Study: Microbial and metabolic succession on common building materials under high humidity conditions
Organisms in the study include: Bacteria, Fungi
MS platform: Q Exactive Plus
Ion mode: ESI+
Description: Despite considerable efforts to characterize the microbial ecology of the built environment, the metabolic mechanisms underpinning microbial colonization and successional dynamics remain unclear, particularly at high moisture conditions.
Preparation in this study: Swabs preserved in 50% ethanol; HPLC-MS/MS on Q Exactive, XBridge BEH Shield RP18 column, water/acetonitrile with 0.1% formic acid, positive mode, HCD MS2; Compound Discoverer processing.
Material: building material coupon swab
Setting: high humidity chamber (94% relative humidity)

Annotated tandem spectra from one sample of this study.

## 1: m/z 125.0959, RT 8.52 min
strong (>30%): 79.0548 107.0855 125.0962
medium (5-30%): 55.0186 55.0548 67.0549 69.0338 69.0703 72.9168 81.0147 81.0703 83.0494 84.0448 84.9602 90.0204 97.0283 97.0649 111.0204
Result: The ion is C8H13O+.
Assigned peaks: m/z 125.0962 precursor; m/z 107.0855 C8H11+; m/z 97.0649 C6H9O+; m/z 83.0494 C5H7O+; m/z 81.0703 C6H9+; m/z 79.0548 C6H7+; m/z 69.0703 C5H9+; m/z 69.0338 C4H5O+; m/z 67.0549 C5H7+; m/z 55.0548 C4H7+; m/z 55.0186 C3H3O+

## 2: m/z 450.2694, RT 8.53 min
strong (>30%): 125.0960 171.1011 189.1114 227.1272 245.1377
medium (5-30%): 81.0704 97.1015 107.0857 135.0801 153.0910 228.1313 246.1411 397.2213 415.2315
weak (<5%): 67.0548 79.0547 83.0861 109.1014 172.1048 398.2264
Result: Tentative composition C21H40NO9+.
Assigned peaks: m/z 415.2315 C21H35O8+; m/z 397.2213 C21H33O7+; m/z 245.1377 C12H21O5+; m/z 227.1272 C12H19O4+; m/z 189.1114 C9H17O4+; m/z 171.1011 C9H15O3+; m/z 153.0910 C9H13O2+; m/z 135.0801 C9H11O+; m/z 125.0960 C8H13O+; m/z 107.0857 C8H11+; m/z 97.1015 C7H13+; m/z 81.0704 C6H9+

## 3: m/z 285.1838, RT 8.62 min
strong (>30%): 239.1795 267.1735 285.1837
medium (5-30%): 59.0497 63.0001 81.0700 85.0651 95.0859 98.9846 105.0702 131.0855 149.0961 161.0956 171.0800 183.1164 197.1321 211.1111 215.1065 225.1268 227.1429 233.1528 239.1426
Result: The ion is C19H25O2+.
Assigned peaks: m/z 285.1837 precursor; m/z 267.1735 C19H23O+; m/z 239.1795 C18H23+; m/z 239.1426 C17H19O+; m/z 233.1528 C15H21O2+; m/z 227.1429 C16H19O+; m/z 225.1268 C16H17O+; m/z 215.1065 C14H15O2+; m/z 211.1111 C15H15O+; m/z 197.1321 C15H17+; m/z 183.1164 C14H15+; m/z 171.0800 C12H11O+; m/z 161.0956 C11H13O+; m/z 149.0961 C10H13O+; m/z 131.0855 C10H11+; m/z 105.0702 C8H9+; m/z 95.0859 C7H11+; m/z 85.0651 C5H9O+; m/z 81.0700 C6H9+; m/z 59.0497 C3H7O+

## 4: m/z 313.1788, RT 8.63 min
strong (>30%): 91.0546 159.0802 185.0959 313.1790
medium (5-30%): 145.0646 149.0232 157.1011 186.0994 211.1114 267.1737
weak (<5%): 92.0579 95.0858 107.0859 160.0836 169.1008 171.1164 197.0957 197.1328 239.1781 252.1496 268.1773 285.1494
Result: The ion is C20H25O3+.
Assigned peaks: m/z 313.1790 precursor; m/z 267.1737 C19H23O+; m/z 211.1114 C15H15O+; m/z 197.0957 C14H13O+; m/z 185.0959 C13H13O+; m/z 159.0802 C11H11O+; m/z 157.1011 C12H13+; m/z 149.0232 C8H5O3+; m/z 145.0646 C10H9O+; m/z 91.0546 C7H7+

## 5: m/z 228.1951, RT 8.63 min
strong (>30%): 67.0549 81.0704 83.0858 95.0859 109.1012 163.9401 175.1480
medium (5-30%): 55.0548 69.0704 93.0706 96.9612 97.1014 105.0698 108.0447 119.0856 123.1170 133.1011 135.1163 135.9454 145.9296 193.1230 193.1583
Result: The ion is C13H26NO2+. Likely class: Fatty Acyls.
Assigned peaks: m/z 193.1583 C13H21O+; m/z 175.1480 C13H19+; m/z 135.1163 C10H15+; m/z 133.1011 C10H13+; m/z 123.1170 C9H15+; m/z 119.0856 C9H11+; m/z 109.1012 C8H13+; m/z 105.0698 C8H9+; m/z 97.1014 C7H13+; m/z 95.0859 C7H11+; m/z 93.0706 C7H9+; m/z 83.0858 C6H11+; m/z 81.0704 C6H9+; m/z 69.0704 C5H9+; m/z 67.0549 C5H7+; m/z 55.0548 C4H7+

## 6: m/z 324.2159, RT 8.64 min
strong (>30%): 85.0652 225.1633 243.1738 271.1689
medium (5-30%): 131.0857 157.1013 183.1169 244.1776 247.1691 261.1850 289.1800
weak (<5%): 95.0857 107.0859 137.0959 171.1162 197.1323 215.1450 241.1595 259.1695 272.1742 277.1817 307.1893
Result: The ion is C18H30NO4+.
Assigned peaks: m/z 289.1800 C18H25O3+; m/z 271.1689 C18H23O2+; m/z 261.1850 C17H25O2+; m/z 247.1691 C16H23O2+; m/z 243.1738 C17H23O+; m/z 225.1633 C17H21+; m/z 157.1013 C12H13+; m/z 131.0857 C10H11+; m/z 85.0652 C5H9O+

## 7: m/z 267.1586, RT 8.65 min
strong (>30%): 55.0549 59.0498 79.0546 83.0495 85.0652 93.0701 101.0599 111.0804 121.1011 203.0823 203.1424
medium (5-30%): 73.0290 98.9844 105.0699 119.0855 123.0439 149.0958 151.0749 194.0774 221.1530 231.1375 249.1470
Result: The ion is C15H23O4+.
Assigned peaks: m/z 231.1375 C15H19O2+; m/z 221.1530 C14H21O2+; m/z 203.1424 C14H19O+; m/z 151.0749 C9H11O2+; m/z 149.0958 C10H13O+; m/z 123.0439 C7H7O2+; m/z 121.1011 C9H13+; m/z 119.0855 C9H11+; m/z 111.0804 C7H11O+; m/z 105.0699 C8H9+; m/z 101.0599 C5H9O2+; m/z 93.0701 C7H9+; m/z 85.0652 C5H9O+; m/z 83.0495 C5H7O+; m/z 79.0546 C6H7+; m/z 73.0290 C3H5O2+; m/z 59.0498 C3H7O+; m/z 55.0549 C4H7+

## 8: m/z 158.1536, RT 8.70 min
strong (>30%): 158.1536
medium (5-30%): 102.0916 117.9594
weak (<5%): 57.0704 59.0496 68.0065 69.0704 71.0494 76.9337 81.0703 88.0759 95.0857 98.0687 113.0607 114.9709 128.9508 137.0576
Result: Ion C9H20NO+, likely [M+H]+ of C9H19NO; structure open.
Assigned peaks: m/z 158.1536 precursor; m/z 102.0916 C5H12NO+; m/z 95.0857 C7H11+; m/z 88.0759 C4H10NO+; m/z 81.0703 C6H9+; m/z 71.0494 C4H7O+; m/z 69.0704 C5H9+; m/z 59.0496 C3H7O+; m/z 57.0704 C4H9+

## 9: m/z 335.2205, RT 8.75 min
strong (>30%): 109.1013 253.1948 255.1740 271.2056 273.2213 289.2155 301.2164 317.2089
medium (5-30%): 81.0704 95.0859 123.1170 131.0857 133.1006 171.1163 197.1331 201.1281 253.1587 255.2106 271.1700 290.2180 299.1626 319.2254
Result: The ion is C20H31O4+.
Assigned peaks: m/z 289.2155 C19H29O2+; m/z 273.2213 C19H29O+; m/z 271.2056 C19H27O+; m/z 271.1700 C18H23O2+; m/z 255.2106 C19H27+; m/z 255.1740 C18H23O+; m/z 253.1948 C19H25+; m/z 253.1587 C18H21O+; m/z 201.1281 C14H17O+; m/z 171.1163 C13H15+; m/z 133.1006 C10H13+; m/z 131.0857 C10H11+; m/z 123.1170 C9H15+; m/z 109.1013 C8H13+; m/z 95.0859 C7H11+; m/z 81.0704 C6H9+

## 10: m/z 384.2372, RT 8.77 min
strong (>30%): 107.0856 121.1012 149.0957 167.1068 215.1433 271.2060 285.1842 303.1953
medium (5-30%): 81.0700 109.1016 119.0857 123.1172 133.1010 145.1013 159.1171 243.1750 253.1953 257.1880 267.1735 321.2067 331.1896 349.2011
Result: Ion C20H34NO6+, likely [M+NH4]+ of C20H30O6; structure open. Likely class: Prenol lipids.
Assigned peaks: m/z 349.2011 C20H29O5+; m/z 331.1896 C20H27O4+; m/z 321.2067 C19H29O4+; m/z 303.1953 C19H27O3+; m/z 285.1842 C19H25O2+; m/z 271.2060 C19H27O+; m/z 267.1735 C19H23O+; m/z 253.1953 C19H25+; m/z 243.1750 C17H23O+; m/z 167.1068 C10H15O2+; m/z 159.1171 C12H15+; m/z 149.0957 C10H13O+; m/z 145.1013 C11H13+; m/z 133.1010 C10H13+; m/z 123.1172 C9H15+; m/z 121.1012 C9H13+; m/z 119.0857 C9H11+; m/z 109.1016 C8H13+; m/z 107.0856 C8H11+; m/z 81.0700 C6H9+

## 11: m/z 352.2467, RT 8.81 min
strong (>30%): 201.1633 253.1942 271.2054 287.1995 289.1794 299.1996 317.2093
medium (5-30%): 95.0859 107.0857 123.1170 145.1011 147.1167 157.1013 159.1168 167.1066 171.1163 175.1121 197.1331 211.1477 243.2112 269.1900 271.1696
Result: Ion C20H34NO4+, likely [M+NH4]+ of C20H30O4; structure open.
Assigned peaks: m/z 299.1996 C20H27O2+; m/z 289.1794 C18H25O3+; m/z 287.1995 C19H27O2+; m/z 271.2054 C19H27O+; m/z 271.1696 C18H23O2+; m/z 269.1900 C19H25O+; m/z 253.1942 C19H25+; m/z 243.2112 C18H27+; m/z 201.1633 C15H21+; m/z 175.1121 C12H15O+; m/z 171.1163 C13H15+; m/z 167.1066 C10H15O2+; m/z 159.1168 C12H15+; m/z 157.1013 C12H13+; m/z 147.1167 C11H15+; m/z 145.1011 C11H13+; m/z 123.1170 C9H15+; m/z 107.0857 C8H11+; m/z 95.0859 C7H11+
Chance of each structure for C20H30O4 [M+NH4]+: 0.06 CC12CCC3(C1)C(=O)CC1C(C)(C(=O)O)CCCC1(C)C3C(O)C2; 0.05 CC12CCOC1C1C(=O)CC3C(C)(C(=O)O)CCCC3(C)C1CC2; 0.89 not listed

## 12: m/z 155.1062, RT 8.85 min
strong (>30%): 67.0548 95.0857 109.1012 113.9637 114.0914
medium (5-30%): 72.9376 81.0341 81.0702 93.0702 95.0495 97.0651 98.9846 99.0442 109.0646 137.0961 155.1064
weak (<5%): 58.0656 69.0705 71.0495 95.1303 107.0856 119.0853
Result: Ion C9H15O2+, likely [M+H]+ of C9H14O2; structure open.
Assigned peaks: m/z 155.1064 precursor; m/z 137.0961 C9H13O+; m/z 119.0853 C9H11+; m/z 109.1012 C8H13+; m/z 109.0646 C7H9O+; m/z 99.0442 C5H7O2+; m/z 97.0651 C6H9O+; m/z 95.0857 C7H11+; m/z 95.0495 C6H7O+; m/z 93.0702 C7H9+; m/z 81.0702 C6H9+; m/z 81.0341 C5H5O+; m/z 69.0705 C5H9+; m/z 67.0548 C5H7+
Chance of each structure for C9H14O2 [M+H]+: 0.14 5-pent-1-enyloxolan-2-one, CCCC=CC1CCC(=O)O1; 0.86 not listed
